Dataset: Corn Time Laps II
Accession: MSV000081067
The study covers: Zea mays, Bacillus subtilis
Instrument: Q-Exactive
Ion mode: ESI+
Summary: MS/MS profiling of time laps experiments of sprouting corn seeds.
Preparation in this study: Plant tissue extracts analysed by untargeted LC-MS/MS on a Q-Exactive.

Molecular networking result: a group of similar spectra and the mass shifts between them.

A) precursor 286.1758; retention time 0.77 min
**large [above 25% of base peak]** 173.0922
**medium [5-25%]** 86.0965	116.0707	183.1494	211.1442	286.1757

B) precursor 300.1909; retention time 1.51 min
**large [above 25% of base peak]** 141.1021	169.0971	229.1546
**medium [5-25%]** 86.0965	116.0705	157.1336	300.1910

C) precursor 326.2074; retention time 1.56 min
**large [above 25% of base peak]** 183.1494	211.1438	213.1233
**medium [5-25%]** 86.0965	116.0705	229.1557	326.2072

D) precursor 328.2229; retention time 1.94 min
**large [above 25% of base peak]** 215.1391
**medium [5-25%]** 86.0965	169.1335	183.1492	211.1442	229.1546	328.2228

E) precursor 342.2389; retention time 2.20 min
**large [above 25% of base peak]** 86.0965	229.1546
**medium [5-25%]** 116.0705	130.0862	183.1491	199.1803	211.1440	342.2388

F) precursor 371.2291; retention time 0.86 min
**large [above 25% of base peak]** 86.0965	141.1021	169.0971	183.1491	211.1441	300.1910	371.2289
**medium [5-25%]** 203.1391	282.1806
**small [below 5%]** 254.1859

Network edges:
A to E: +56.0631, +C4H8
B to E: +42.0479, +C3H6
A to D: +42.0471, +C3H6
B to F: +71.0382, +C3H5NO
C to D: +2.0155, +H2

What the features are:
E: Level 3: C17H31N3O4 | [M+H]+ | diprotin A or isomer | CCC(C)C(N)C(=O)N1CCCC1C(=O)NC(C(=O)O)C(C)CC. (Carboxylic acids and derivatives)
A: Ion C13H24N3O4+, likely [M+H]+ of C13H23N3O4; structure open. Likely class: Carboxylic acids and derivatives.
B: The ion is C14H26N3O4+.
D: Ion C16H30N3O4+, likely [M+H]+ of C16H29N3O4; structure open.
F: Ion C17H31N4O5+, likely [M+H]+ of C17H30N4O5; structure open.
C: Ion C16H28N3O4+, likely [M+H]+ of C16H27N3O4; structure open. Likely class: Polypeptides.
